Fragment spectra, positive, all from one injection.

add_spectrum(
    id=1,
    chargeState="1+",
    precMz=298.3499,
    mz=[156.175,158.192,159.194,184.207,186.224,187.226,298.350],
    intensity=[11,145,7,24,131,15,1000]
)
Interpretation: Ion formula C20H44N+; adduct and structure open. Likely class: Organonitrogen compounds. Retention time: 403 s.
Peaks: 156.175 C10H22N+; 158.192 C10H24N+; 184.207 C12H26N+; 186.224 C12H28N+; 298.350 C20H44N+ (precursor)

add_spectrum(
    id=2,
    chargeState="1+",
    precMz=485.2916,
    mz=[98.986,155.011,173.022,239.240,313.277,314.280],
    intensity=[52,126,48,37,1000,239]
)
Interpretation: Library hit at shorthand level: LPG 16:0 | C22H45O9P | [M+H]+. Retention time: 406 s.
Peaks: 155.011 C3H8O5P+; 239.240 C16H31O+; 313.277 C19H37O3+

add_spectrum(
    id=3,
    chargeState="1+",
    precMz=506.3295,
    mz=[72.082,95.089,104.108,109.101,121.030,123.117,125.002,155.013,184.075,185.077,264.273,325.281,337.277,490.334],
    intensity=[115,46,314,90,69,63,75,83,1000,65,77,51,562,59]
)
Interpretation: Ion C25H49NO7P+, likely [M+H]+ of C25H48NO7P; structure open. Retention time: 391 s.
Peaks: 72.082 C4H10N+; 104.108 C5H14NO+; 109.101 C8H13+; 121.030 C7H5O2+; 123.117 C9H15+; 125.002 C2H6O4P+; 337.277 C21H37O3+
Structure candidates for C25H48NO7P [M+H]+, most likely first: 0.19 CCCCCC=CCC=CCCCCCCCC(=O)OCC(O)COP(=O)(O)OCCN(C)C (in silico); 0.07 CCCCCC=CCC=CCCCCCCCC(=O)OC(CO)COP(=O)(O)OCCN(C)C; 0.74 not listed

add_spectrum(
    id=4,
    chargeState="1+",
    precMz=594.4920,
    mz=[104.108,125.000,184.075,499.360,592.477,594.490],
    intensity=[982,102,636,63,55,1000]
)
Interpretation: Ion C32H69NO6P+, likely [M+H]+ of C32H68NO6P; structure open. Likely class: Glycerophospholipids. Retention time: 455 s.
Peaks: 104.108 C5H14NO+; 125.000 C2H6O4P+; 594.490 C32H69NO6P+ (precursor)

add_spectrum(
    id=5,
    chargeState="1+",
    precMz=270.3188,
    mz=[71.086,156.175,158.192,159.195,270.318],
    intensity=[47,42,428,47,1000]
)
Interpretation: Ion formula C18H40N+; adduct and structure open. Retention time: 371 s.
Peaks: 71.086 C5H11+; 156.175 C10H22N+; 158.192 C10H24N+; 270.318 C18H40N+ (precursor)
Structure candidates for C18H40N [M]+, most likely first: 0.47 Dimethyldioctylammonium, CCCCCCCC[N+](C)(C)CCCCCCCC; 0.53 not listed

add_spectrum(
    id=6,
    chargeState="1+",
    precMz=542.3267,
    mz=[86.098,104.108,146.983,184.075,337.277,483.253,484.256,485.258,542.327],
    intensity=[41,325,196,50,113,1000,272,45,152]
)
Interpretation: Ion C26H50NNaO7P+, likely [M+Na]+ of C26H50NO7P; structure open. Retention time: 387 s.
Peaks: 86.098 C5H12N+; 104.108 C5H14NO+; 337.277 C21H37O3+; 483.253 C23H41NaO7P+ loss of C3H9N; 542.327 C26H50NNaO7P+ (precursor)

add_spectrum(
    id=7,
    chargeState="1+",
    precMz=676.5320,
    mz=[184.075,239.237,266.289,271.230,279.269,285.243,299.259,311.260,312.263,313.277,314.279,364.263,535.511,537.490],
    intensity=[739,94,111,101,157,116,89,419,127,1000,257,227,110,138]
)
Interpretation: Ion formula C37H75NO7P+; adduct and structure open. Likely class: Glycerophospholipids. Retention time: 456 s.
Peaks: 239.237 C16H31O+; 279.269 C19H35O+; 285.243 C17H33O3+; 299.259 C18H35O3+; 311.260 C19H35O3+; 313.277 C19H37O3+; 535.511 C35H67O3+; 537.490 C34H65O4+

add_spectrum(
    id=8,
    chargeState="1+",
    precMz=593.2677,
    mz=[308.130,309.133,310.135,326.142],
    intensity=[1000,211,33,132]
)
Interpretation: Ion formula C34H38N2NaO6+; adduct and structure open. Retention time: 342 s.
Peaks: 326.142 C19H20NO4+

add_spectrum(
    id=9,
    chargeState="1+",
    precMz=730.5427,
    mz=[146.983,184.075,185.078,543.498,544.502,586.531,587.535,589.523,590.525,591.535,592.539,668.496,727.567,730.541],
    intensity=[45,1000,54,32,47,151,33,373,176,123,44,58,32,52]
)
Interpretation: Ion formula C40H77NO8P+; adduct and structure open. Retention time: 454 s.
Peaks: 146.983 C4H4O4P+; 586.531 C35H73NO3P+; 589.523 C38H69O4+; 668.496 C38H71NO6P+ loss of C2H6O2; 730.541 C40H77NO8P+ (precursor)

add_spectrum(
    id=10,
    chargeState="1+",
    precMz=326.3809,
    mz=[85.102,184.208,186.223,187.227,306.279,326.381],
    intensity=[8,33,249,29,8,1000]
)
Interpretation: Didecyl-dimethylammonium, CCCCCCCCCC[N+](C)(C)CCCCCCCCCC or a close isomer (C22H48N, [M]+). Retention time: 434 s.
Peaks: 184.208 C12H26N+; 186.223 C12H28N+; 326.381 C22H48N+ (precursor)
Structure candidates for C22H48N [M]+, most likely first: 0.96 Didecyl-dimethylammonium, CCCCCCCCCC[N+](C)(C)CCCCCCCCCC; 0.04 not listed

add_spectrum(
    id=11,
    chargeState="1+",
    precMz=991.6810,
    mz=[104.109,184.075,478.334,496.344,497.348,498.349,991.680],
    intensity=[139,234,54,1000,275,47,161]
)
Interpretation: Ion formula C48H101N2O14P2+; adduct and structure open. Likely class: Glycerophospholipids. Retention time: 401 s.
Peaks: 104.109 C5H14NO+; 991.680 C48H101N2O14P2+ (precursor)

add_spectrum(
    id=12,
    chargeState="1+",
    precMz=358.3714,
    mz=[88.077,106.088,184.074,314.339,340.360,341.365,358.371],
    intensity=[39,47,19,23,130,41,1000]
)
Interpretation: Ion formula C22H48NO2+; adduct and structure open. Retention time: 425 s.
Peaks: 340.360 C22H46NO+ loss of H2O; 358.371 C22H48NO2+ (precursor)

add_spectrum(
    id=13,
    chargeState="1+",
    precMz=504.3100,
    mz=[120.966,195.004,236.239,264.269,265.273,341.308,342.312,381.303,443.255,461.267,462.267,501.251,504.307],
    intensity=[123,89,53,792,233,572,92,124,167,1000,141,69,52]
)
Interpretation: [M+Na]+ of C23H48NO7P. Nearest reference: LPE 18:0; the fit is partial. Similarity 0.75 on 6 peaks. Retention time: 430 s.
Peaks: 195.004 C3H9NaO6P+; 341.308 C21H41O3+; 443.255 C21H41NaO6P+ loss of C2H7NO; 461.267 C21H43NaO7P+ loss of C2H5N; 504.307 C23H48NNaO7P+ (precursor)

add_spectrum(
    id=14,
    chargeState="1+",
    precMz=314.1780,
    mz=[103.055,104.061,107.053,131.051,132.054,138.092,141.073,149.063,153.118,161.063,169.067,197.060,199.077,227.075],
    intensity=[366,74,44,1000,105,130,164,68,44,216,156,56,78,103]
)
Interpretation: Ion formula C19H24NO3+; adduct and structure open. Likely class: Benzodioxoles. Retention time: 368 s.
Peaks: 103.055 C8H7+; 131.051 C9H7O+; 138.092 C8H12NO+; 169.067 C12H9O+; 197.060 C13H9O2+; 199.077 C13H11O2+

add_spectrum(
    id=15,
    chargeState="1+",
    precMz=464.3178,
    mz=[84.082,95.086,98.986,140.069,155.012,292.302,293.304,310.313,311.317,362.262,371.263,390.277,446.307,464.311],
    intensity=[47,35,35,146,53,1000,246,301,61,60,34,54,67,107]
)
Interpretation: [M+H]+ of C23H46NO6P. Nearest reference: LPE O-18:2; the fit is partial. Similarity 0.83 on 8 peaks. Retention time: 413 s.
Peaks: 292.302 C20H38N+; 310.313 C20H40NO+; 390.277 C20H41NO4P+ loss of C3H6O2; 446.307 C23H45NO5P+ loss of H2O; 464.311 C23H47NO6P+ (precursor)

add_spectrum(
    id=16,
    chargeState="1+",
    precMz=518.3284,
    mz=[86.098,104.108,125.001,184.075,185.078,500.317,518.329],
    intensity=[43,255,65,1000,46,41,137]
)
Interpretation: Fragments are those of a lysophosphatidylcholine. Mass fits LPC 18:3, C26H48NO7P, as [M+H]+. Retention time: 369 s.
Peaks: 86.098 C5H12N+; 104.108 C5H14NO+; 125.001 C2H6O4P+; 500.317 C26H47NO6P+ loss of H2O; 518.329 C26H49NO7P+ (precursor)

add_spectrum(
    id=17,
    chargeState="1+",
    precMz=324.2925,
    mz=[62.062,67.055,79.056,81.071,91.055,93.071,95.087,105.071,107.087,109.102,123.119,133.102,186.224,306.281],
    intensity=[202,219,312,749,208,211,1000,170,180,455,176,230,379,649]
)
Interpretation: Tentative composition C20H38NO2+. Retention time: 436 s.
Peaks: 67.055 C5H7+; 79.056 C6H7+; 81.071 C6H9+; 91.055 C7H7+; 93.071 C7H9+; 95.087 C7H11+; 105.071 C8H9+; 107.087 C8H11+; 109.102 C8H13+; 123.119 C9H15+; 133.102 C10H13+; 186.224 C12H28N+; 306.281 C20H36NO+ loss of H2O

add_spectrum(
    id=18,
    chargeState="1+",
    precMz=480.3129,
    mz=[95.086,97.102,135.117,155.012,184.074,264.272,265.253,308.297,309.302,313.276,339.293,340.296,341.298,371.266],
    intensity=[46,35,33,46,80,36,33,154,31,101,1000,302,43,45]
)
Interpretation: Ion formula C23H47NO7P+; adduct and structure open. Retention time: 403 s.
Peaks: 95.086 C7H11+; 184.074 C5H15NO4P+; 308.297 C20H38NO+; 313.276 C19H37O3+; 339.293 C21H39O3+

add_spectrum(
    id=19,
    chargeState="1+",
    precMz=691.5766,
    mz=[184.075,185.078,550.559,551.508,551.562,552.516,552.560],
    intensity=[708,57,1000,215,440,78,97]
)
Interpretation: Ion formula C38H80N2O6P+; adduct and structure open. Retention time: 458 s.
Peaks: 550.559 C36H72NO2+

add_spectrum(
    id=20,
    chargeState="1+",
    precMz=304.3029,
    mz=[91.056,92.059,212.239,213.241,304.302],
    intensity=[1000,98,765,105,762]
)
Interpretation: Benzododecinium, CCCCCCCCCCCC[N+](C)(C)Cc1ccccc1 or a close isomer (C21H38N, [M]+). Retention time: 381 s.
Peaks: 91.056 C7H7+; 212.239 C14H30N+ loss of C7H8; 304.302 C21H38N+ (precursor)
Structure candidates for C21H38N [M]+, most likely first: 0.96 Benzododecinium, CCCCCCCCCCCC[N+](C)(C)Cc1ccccc1; 0.04 not listed

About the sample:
Source: Homo sapiens
Acquired on: maXis
Preparation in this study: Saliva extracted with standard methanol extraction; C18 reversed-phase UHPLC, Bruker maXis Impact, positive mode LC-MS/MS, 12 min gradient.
Time: time point 8
Extract: methanol
Material: saliva
Title: SEED - Saliva Metabolomics
